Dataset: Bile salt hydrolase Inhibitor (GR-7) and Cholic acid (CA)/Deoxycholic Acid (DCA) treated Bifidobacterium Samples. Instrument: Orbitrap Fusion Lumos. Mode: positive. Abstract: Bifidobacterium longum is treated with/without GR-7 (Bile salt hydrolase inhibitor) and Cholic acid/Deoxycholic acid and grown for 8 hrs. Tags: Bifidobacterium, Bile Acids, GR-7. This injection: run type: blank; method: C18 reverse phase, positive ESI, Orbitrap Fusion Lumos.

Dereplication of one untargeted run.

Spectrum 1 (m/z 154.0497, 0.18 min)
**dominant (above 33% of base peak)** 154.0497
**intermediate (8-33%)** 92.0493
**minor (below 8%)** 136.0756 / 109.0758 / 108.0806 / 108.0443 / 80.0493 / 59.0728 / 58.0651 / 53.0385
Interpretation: Ion C7H8NO3+, likely [M+H]+ of C7H7NO3; structure open. (p = 0.94).
Assigned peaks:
  53.0385: C4H5+
  80.0493: C5H6N+ loss of C2H2O3
  92.0493: C6H6N+ loss of CH2O3
  108.0443: C6H6NO+ loss of CH2O2
  154.0497: precursor

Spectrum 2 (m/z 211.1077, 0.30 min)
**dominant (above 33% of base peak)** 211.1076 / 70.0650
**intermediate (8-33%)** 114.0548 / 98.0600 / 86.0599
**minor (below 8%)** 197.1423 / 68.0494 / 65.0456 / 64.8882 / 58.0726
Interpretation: Ion C10H15N2O3+, likely [M+H]+ of C10H14N2O3; structure open. Likely class: Carboxylic acids and derivatives. (p = 0.92).
Possible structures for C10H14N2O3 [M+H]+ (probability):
  Cyclic-Pro-hyp, O=C1C2CC(O)CN2C(=O)C2CCCN12: 0.34
  none of these: 0.66
Assigned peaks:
  68.0494: C4H6N+
  70.0650: C4H8N+
  86.0599: C4H8NO+
  98.0600: C5H8NO+
  114.0548: C5H8NO2+ loss of C5H7NO
  211.1076: precursor

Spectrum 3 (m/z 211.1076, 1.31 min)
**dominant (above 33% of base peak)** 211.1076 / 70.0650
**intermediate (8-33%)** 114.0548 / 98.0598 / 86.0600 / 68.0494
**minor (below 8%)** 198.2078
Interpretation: Ion C10H15N2O3+, likely [M+H]+ of C10H14N2O3; structure open. Likely class: Carboxylic acids and derivatives. (p = 0.95).
Possible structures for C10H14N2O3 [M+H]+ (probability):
  Cyclic-Pro-hyp, O=C1C2CC(O)CN2C(=O)C2CCCN12: 0.36
  none of these: 0.64
Assigned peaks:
  68.0494: C4H6N+
  70.0650: C4H8N+
  86.0600: C4H8NO+
  98.0598: C5H8NO+
  114.0548: C5H8NO2+ loss of C5H7NO
  211.1076: precursor

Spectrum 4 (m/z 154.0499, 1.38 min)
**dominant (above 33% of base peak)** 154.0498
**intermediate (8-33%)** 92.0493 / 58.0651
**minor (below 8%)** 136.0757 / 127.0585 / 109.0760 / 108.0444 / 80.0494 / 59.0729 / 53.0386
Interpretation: Ion C7H8NO3+, likely [M+H]+ of C7H7NO3; structure open. (p = 0.95).
Assigned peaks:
  53.0386: C4H5+
  80.0494: C5H6N+ loss of C2H2O3
  92.0493: C6H6N+ loss of CH2O3
  108.0444: C6H6NO+ loss of CH2O2
  154.0498: precursor

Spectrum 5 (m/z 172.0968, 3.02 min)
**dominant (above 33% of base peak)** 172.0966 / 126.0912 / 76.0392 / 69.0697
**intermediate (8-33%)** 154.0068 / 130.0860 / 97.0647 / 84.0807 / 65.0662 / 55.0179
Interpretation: The ion is C8H14NO3+. Likely class: Carboxylic acids and derivatives. (p = 1.00).
Assigned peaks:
  55.0179: C3H3O+
  69.0697: C5H9+
  76.0392: C2H6NO2+ loss of C6H8O
  84.0807: C5H10N+ loss of C3H4O3
  97.0647: C6H9O+ loss of C2H5NO2
  126.0912: C7H12NO+ loss of CH2O2
  130.0860: C6H12NO2+ loss of C2H2O
  172.0966: precursor

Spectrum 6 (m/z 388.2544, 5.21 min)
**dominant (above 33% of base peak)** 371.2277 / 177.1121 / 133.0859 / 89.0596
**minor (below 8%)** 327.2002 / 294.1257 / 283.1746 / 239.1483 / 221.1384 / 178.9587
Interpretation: C16H34O9, seen as [M+NH4]+; assigned to Octaethylene glycol, OCCOCCOCCOCCOCCOCCOCCOCCO. Likely class: Organooxygen compounds. (p = 0.92).
Possible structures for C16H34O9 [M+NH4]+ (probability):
  Octaethylene glycol, OCCOCCOCCOCCOCCOCCOCCOCCO: 0.92
  none of these: 0.08
Assigned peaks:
  89.0596: C4H9O2+ from *CCOCCO
  133.0859: C6H13O3+ from *CCOCCOCCO
  177.1121: C8H17O4+ from *CCOCCOCCOCCO
  283.1746: C12H27O7+ from *OCCOCCOCCOCCOCCOCCO
  327.2002: C14H31O8+ from *OCCOCCOCCOCCOCCOCCOCCO
  371.2277: C16H35O9+ loss of NH3

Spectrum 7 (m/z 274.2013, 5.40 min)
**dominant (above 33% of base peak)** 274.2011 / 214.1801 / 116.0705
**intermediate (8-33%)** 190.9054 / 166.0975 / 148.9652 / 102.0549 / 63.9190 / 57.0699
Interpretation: Ion C14H28NO4+, likely [M+H]+ of C14H27NO4; structure open. Likely class: Carboxylic acids and derivatives. (p = 0.97).
Assigned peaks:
  57.0699: C4H9+
  102.0549: C4H8NO2+
  116.0705: C5H10NO2+
  214.1801: C12H24NO2+ loss of C2H4O2
  274.2011: precursor

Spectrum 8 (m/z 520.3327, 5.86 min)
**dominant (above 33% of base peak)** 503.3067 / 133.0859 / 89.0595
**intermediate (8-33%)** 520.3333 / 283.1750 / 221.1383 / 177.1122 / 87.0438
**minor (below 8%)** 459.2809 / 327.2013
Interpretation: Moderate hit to undecaethylene glycol, OCCOCCOCCOCCOCCOCCOCCOCCOCCOCCOCCO; C22H46O12 as [M+NH4]+. The formula is firmer than the structure.
Assigned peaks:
  87.0438: C4H7O2+
  89.0595: C4H9O2+
  133.0859: C6H13O3+
  177.1122: C8H17O4+
  221.1383: C10H21O5+
  503.3067: C22H47O12+ loss of NH3
  520.3333: precursor

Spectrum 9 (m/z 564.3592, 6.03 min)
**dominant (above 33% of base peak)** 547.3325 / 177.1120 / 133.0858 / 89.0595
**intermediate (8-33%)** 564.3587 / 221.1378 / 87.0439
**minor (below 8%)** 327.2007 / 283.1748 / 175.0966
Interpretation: Formula C24H50O13, ion [M+NH4]+. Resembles dodecaethylene glycol (OCCOCCOCCOCCOCCOCCOCCOCCOCCOCCOCCOCCO) but not peak for peak; possibly an isomer. (Organic oxygen compounds > Organooxygen compounds).
Assigned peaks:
  87.0439: C4H7O2+
  89.0595: C4H9O2+
  133.0858: C6H13O3+
  175.0966: C8H15O4+
  177.1120: C8H17O4+
  221.1378: C10H21O5+
  547.3325: C24H51O13+ loss of NH3
  564.3587: precursor

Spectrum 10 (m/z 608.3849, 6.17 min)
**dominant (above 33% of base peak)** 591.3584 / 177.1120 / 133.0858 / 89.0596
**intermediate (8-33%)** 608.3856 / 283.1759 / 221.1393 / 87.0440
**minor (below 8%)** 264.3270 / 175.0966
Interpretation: [M+NH4]+ of C26H54O14. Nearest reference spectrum HO-PEG13-OH, C(COCCOCCOCCOCCOCCOCCOCCOCCOCCO)OCCOCCOCCO; the fit is partial, so an isomer is as likely.
Assigned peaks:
  87.0440: C4H7O2+
  89.0596: C4H9O2+
  133.0858: C6H13O3+
  177.1120: C8H17O4+
  608.3856: precursor

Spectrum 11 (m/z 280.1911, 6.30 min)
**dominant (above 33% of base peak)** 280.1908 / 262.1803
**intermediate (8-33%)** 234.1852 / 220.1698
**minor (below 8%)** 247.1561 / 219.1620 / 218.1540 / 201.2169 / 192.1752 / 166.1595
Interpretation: Ion C16H26NO3+, likely [M+H]+ of C16H25NO3; structure open. (p = 0.87).
Assigned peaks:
  218.1540: C14H20NO+ loss of C2H6O2
  220.1698: C14H22NO+ loss of C2H4O2
  234.1852: C15H24NO+ loss of CH2O2
  262.1803: C16H24NO2+ loss of H2O
  280.1908: precursor

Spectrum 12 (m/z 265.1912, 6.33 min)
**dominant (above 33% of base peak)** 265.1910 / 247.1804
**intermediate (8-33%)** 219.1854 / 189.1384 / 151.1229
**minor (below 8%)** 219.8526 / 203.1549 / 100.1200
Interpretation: The ion is C15H25N2O2+. (p = 1.00).
Assigned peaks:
  151.1229: C9H15N2+
  189.1384: C12H17N2+ loss of C3H8O2
  219.1854: C14H23N2+ loss of CH2O2
  247.1804: C15H23N2O+ loss of H2O
  265.1910: precursor

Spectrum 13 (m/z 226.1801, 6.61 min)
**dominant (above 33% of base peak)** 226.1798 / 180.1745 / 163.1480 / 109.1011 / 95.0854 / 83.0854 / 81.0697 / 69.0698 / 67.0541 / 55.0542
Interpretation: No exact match. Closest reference: FA 13:1;O2 ([M+H-H2O]+ 227.1642), shifted by -0.9840 (+HN -O). That gives C13H24NO2+. Likely change: O replaced by NH (such as acid to amide). The formula is firmer than the structure.
Assigned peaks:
  55.0542: C4H7+
  67.0541: C5H7+
  69.0698: C5H9+
  81.0697: C6H9+
  83.0854: C6H11+
  95.0854: C7H11+
  109.1011: C8H13+
  163.1480: C12H19+ loss of CH5NO2
  180.1745: C12H22N+ loss of CH2O2
  226.1798: precursor

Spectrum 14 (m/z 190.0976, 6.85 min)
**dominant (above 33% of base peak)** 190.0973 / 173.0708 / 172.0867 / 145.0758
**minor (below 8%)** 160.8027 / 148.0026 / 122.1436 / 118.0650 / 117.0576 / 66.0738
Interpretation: The ion is C10H12N3O+. (p = 1.00).
Assigned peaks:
  118.0650: C8H8N+ loss of C2H4N2O
  145.0758: C9H9N2+ loss of CH3NO
  172.0867: C10H10N3+ loss of H2O
  173.0708: C10H9N2O+ loss of NH3
  190.0973: precursor

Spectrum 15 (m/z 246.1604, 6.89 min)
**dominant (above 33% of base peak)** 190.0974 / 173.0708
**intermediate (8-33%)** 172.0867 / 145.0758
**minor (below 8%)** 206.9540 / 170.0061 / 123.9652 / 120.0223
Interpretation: Ion C14H20N3O+, likely [M+H]+ of C14H19N3O; structure open. (p = 0.99).
Assigned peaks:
  145.0758: C9H9N2+
  172.0867: C10H10N3+ loss of C4H10O
  173.0708: C10H9N2O+ loss of C4H11N
  190.0974: C10H12N3O+ loss of C4H8

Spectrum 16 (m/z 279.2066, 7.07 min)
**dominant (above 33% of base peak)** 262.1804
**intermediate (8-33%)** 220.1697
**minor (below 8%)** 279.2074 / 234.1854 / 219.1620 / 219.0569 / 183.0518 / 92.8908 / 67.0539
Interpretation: The ion is C16H27N2O2+. (p = 0.99).
Assigned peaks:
  220.1697: C14H22NO+ loss of C2H5NO
  234.1854: C15H24NO+ loss of CH3NO
  262.1804: C16H24NO2+ loss of NH3
  279.2074: precursor

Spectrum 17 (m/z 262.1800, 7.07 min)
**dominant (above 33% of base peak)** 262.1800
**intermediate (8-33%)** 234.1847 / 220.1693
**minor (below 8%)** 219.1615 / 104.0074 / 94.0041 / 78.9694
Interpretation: The ion is C16H24NO2+. (p = 0.90).
Assigned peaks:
  219.1615: C14H21NO+•
  220.1693: C14H22NO+ loss of C2H2O
  234.1847: C15H24NO+ loss of CO
  262.1800: precursor

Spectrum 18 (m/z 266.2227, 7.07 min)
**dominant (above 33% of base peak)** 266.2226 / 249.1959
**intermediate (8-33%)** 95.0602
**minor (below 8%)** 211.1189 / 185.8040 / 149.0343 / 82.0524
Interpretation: The ion is C15H28N3O+. (p = 0.99).
Assigned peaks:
  95.0602: C5H7N2+
  249.1959: C15H25N2O+ loss of NH3
  266.2226: precursor

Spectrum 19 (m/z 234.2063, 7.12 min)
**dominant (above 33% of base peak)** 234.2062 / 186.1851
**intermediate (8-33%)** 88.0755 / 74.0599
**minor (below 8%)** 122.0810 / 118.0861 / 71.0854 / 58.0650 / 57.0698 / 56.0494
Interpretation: The ion is C12H28NO3+. (p = 0.99).
Assigned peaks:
  56.0494: C3H6N+
  57.0698: C4H9+
  58.0650: C3H8N+
  71.0854: C5H11+
  74.0599: C3H8NO+
  88.0755: C4H10NO+
  118.0861: C5H12NO2+
  122.0810: C4H12NO3+
  186.1851: C11H24NO+ loss of CH4O2
  234.2062: precursor

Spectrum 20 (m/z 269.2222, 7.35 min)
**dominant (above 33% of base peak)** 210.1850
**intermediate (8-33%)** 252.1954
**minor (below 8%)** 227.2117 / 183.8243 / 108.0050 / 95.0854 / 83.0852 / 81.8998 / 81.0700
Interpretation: Tentative composition C15H29N2O2+. (p = 0.77).
Assigned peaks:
  81.0700: C6H9+
  95.0854: C7H11+
  210.1850: C13H24NO+ loss of C2H5NO
  227.2117: C13H27N2O+ loss of C2H2O
  252.1954: C15H26NO2+ loss of NH3

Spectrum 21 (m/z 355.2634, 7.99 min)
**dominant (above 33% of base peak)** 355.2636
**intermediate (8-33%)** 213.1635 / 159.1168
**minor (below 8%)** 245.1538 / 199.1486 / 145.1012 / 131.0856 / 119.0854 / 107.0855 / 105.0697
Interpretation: The ion is C24H35O2+. (p = 1.00).
Assigned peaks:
  105.0697: C8H9+
  107.0855: C8H11+
  119.0854: C9H11+
  131.0856: C10H11+
  145.1012: C11H13+
  159.1168: C12H15+
  199.1486: C15H19+
  213.1635: C16H21+
  245.1538: C16H21O2+
  355.2636: precursor

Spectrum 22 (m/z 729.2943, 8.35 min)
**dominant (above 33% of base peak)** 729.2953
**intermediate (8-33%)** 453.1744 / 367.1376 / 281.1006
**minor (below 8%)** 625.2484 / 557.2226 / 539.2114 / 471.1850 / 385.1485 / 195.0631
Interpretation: Ion C32H50NaO17+, likely [M+Na]+ of C32H50O17; structure open. Likely class: Carboxylic acids and derivatives. (p = 0.97).
Possible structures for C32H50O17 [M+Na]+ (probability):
  CC(O)CC(=O)OC(C)CC(=O)OC(C)CC(=O)OC(C)CC(=O)OC(C)CC(=O)OC(C)CC(=O)OC(C)CC(=O)OC(C)CC(=O)O (in silico): 0.23
  none of these: 0.77
Assigned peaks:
  195.0631: C8H12NaO4+
  281.1006: C14H17O6+
  367.1376: C18H23O8+
  385.1485: C18H25O9+
  453.1744: C22H29O10+
  471.1850: C22H31O11+
  539.2114: C26H35O12+
  557.2226: C26H37O13+
  625.2484: C30H41O14+
  729.2953: precursor

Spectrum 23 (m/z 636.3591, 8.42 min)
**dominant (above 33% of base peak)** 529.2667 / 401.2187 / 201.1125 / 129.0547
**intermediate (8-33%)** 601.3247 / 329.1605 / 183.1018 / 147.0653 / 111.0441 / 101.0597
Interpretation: Ion C30H54NO13+, likely [M+NH4]+ of C30H50O13; structure open. (p = 0.94).
Possible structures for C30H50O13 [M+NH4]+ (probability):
  O=C(O)CCCCC(=O)OCCCCOC(=O)CCCCC(=O)OCCCCOC(=O)CCCCC(=O)OCCCCO (in silico): 0.19
  none of these: 0.81
Assigned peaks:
  101.0597: C5H9O2+
  111.0441: C6H7O2+
  129.0547: C6H9O3+
  147.0653: C6H11O4+
  183.1018: C10H15O3+
  201.1125: C10H17O4+

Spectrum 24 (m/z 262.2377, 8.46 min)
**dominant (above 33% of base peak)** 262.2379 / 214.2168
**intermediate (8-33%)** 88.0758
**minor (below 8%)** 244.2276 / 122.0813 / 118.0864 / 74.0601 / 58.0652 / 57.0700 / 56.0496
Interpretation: The ion is C14H32NO3+. (p = 0.98).
Assigned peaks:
  56.0496: C3H6N+
  57.0700: C4H9+
  58.0652: C3H8N+
  74.0601: C3H8NO+
  88.0758: C4H10NO+
  118.0864: C5H12NO2+
  122.0813: C4H12NO3+
  214.2168: C13H28NO+ loss of CH4O2
  244.2276: C14H30NO2+ loss of H2O
  262.2379: precursor

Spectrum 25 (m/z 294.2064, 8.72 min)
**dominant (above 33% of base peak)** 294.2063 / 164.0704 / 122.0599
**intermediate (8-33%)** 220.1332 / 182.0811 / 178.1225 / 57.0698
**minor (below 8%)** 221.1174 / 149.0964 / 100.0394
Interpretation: Ion C17H28NO3+, likely [M+H]+ of C17H27NO3; structure open. (p = 0.98).
Assigned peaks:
  57.0698: C4H9+
  100.0394: C4H6NO2+
  122.0599: C7H8NO+
  149.0964: C10H13O+
  164.0704: C9H10NO2+
  178.1225: C11H16NO+
  182.0811: C9H12NO3+
  220.1332: C13H18NO2+ loss of C4H10O
  221.1174: C13H17O3+ loss of C4H11N
  294.2063: precursor

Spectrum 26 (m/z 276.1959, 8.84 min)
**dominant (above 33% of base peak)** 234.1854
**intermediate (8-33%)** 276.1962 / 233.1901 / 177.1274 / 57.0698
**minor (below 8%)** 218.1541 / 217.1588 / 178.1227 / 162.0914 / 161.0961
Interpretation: The ion is C17H26NO2+. (p = 0.93).
Possible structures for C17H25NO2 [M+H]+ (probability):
  CC(C)(C)c1cc(C2CC(=O)N2)cc(C(C)(C)C)c1O (in silico): 0.10
  3-(3,5-ditert-butyl-2-hydroxyphenyl)prop-2-enamide, CC(C)(C)c1cc(C=CC(N)=O)c(O)c(C(C)(C)C)c1: 0.03
  none of these: 0.87
Assigned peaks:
  57.0698: C4H9+
  161.0961: C11H13O+
  177.1274: C12H17O+ loss of C5H9NO
  178.1227: C11H16NO+ loss of C6H10O
  217.1588: C15H21O+ loss of C2H5NO
  233.1901: C16H25O+ loss of HNCO
  234.1854: C15H24NO+ loss of C2H2O
  276.1962: precursor

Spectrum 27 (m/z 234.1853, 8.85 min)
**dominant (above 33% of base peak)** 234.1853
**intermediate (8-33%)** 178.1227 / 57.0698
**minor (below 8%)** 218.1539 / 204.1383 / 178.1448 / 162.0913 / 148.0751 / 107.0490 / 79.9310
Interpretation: The ion is C15H24NO+. May be an in-source fragment. (p = 1.00).
Assigned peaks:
  57.0698: C4H9+
  107.0490: C7H7O+
  148.0751: C9H10NO+ loss of C6H14
  162.0913: C10H12NO+ loss of C5H12
  178.1227: C11H16NO+ loss of C4H8
  204.1383: C13H18NO+ loss of C2H6
  218.1539: C14H20NO+ loss of CH4
  234.1853: precursor

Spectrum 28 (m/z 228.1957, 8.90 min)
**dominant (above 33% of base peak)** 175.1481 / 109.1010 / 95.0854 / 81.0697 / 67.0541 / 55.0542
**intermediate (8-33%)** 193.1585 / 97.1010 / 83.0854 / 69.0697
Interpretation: The ion is C13H26NO2+. (p = 1.00).
Assigned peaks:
  55.0542: C4H7+
  67.0541: C5H7+
  69.0697: C5H9+
  81.0697: C6H9+
  83.0854: C6H11+
  95.0854: C7H11+
  97.1010: C7H13+
  109.1010: C8H13+
  175.1481: C13H19+ loss of 2 H2O + NH3
  193.1585: C13H21O+ loss of H2O + NH3

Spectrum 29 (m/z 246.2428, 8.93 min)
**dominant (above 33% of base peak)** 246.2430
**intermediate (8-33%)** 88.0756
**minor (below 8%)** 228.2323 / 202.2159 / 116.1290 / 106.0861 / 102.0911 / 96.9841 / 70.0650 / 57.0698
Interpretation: The ion is C14H32NO2+. (p = 1.00).
Assigned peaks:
  57.0698: C4H9+
  202.2159: C12H28NO+ loss of C2H4O
  228.2323: C14H30NO+ loss of H2O
  246.2430: precursor

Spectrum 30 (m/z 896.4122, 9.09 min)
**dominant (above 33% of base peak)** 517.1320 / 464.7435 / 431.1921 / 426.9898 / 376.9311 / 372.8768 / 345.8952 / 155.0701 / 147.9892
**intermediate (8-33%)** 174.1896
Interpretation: No annotation.

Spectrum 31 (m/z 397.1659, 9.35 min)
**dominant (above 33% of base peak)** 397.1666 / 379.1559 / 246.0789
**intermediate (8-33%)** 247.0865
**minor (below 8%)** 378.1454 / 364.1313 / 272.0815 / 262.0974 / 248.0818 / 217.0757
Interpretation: Ion C24H21N4O2+, likely [M+H]+ of C24H20N4O2; structure open. (p = 0.90).
Assigned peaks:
  246.0789: C16H10N2O+•
  247.0865: C16H11N2O+
  262.0974: C16H12N3O+
  272.0815: C17H10N3O+
  379.1559: C24H19N4O+ loss of H2O
  397.1666: precursor

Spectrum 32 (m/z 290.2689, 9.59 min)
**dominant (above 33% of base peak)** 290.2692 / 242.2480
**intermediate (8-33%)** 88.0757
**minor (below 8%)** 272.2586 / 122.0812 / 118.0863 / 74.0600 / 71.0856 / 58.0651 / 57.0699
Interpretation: The ion is C16H36NO3+. Likely class: Organonitrogen compounds. (p = 0.99).
Assigned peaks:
  57.0699: C4H9+
  58.0651: C3H8N+
  71.0856: C5H11+
  74.0600: C3H8NO+
  88.0757: C4H10NO+
  118.0863: C5H12NO2+
  122.0812: C4H12NO3+
  242.2480: C15H32NO+ loss of CH4O2
  272.2586: C16H34NO2+ loss of H2O
  290.2692: precursor

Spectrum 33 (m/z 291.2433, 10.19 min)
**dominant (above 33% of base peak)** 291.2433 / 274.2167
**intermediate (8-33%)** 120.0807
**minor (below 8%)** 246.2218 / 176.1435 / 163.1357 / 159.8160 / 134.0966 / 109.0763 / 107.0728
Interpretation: Ion C18H31N2O+, likely [M+H]+ of C18H30N2O; structure open. Likely class: Pyridines and derivatives. (p = 0.75).
Assigned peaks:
  109.0763: C6H9N2+
  120.0807: C8H10N+
  134.0966: C9H12N+
  163.1357: C11H17N+•
  176.1435: C12H18N+
  246.2218: C17H28N+ loss of CH3NO
  274.2167: C18H28NO+ loss of NH3
  291.2433: precursor

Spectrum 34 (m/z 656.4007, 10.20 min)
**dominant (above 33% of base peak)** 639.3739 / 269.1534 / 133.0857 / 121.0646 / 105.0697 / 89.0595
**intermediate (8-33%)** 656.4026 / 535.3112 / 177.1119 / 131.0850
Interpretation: Ion C34H58NO11+, likely [M+NH4]+ of C34H54O11; structure open. (p = 0.93).
Possible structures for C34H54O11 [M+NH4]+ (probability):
  CC(c1ccccc1)c1ccc(OCCOCCOCCOCCOCCOCCOCCOCCOCCOCCO)cc1 (in silico): 0.11
  none of these: 0.89
Assigned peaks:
  89.0595: C4H9O2+
  105.0697: C8H9+
  121.0646: C8H9O+
  131.0850: C10H11+
  133.0857: C6H13O3+
  177.1119: C8H17O4+
  269.1534: C18H21O2+
  535.3112: C26H47O11+
  639.3739: C34H55O11+ loss of NH3
  656.4026: precursor

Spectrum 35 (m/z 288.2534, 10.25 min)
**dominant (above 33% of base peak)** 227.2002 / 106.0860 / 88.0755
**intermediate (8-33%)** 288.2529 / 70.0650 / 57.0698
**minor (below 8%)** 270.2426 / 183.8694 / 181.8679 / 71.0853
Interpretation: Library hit: Lauryl diethanolamide; C16H33NO3; [M+H]+; CCCCCCCCCCCC(=O)N(CCO)CCO. Chain isomers are possible.
Assigned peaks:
  57.0698: C4H9+
  70.0650: C4H8N+
  71.0853: C5H11+
  88.0755: C4H10NO+
  106.0860: C4H12NO2+
  227.2002: C14H27O2+ loss of C2H7NO
  270.2426: C16H32NO2+ loss of H2O
  288.2529: precursor

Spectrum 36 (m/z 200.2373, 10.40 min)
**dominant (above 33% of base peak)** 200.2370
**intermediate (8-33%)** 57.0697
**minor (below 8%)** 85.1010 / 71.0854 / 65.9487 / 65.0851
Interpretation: The ion is C13H30N+. Likely class: Organonitrogen compounds. (p = 1.00).
Assigned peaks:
  57.0697: C4H9+
  71.0854: C5H11+
  85.1010: C6H13+
  200.2370: precursor

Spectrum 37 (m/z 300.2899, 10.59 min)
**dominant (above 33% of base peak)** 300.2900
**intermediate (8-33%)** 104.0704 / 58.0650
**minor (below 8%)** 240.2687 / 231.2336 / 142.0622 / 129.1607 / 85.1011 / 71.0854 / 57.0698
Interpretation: The ion is C18H38NO2+. (p = 1.00).
Possible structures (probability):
  laurcetium, CCCCCCCCCCCC[N+](C)(C)CC(=O)OCC as [M]+: 0.06
  carboxymethyl-dimethyl-tetradecylazanium, CCCCCCCCCCCCCC[N+](C)(C)CC(=O)O as [M+H]+: 0.04
  none of these: 0.90
Assigned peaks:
  57.0698: C4H9+
  58.0650: C3H8N+
  71.0854: C5H11+
  85.1011: C6H13+
  104.0704: C4H10NO2+
  240.2687: C16H34N+ loss of C2H4O2
  300.2900: precursor

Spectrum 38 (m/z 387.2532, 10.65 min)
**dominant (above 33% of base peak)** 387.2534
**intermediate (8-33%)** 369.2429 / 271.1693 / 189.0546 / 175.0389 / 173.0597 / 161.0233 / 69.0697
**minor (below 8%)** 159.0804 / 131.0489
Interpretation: The ion is C24H35O4+. (p = 0.99).
Assigned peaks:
  69.0697: C5H9+
  131.0489: C9H7O+
  159.0804: C11H11O+
  161.0233: C9H5O3+
  173.0597: C11H9O2+
  175.0389: C10H7O3+
  189.0546: C11H9O3+
  271.1693: C18H23O2+
  369.2429: C24H33O3+ loss of H2O
  387.2534: precursor
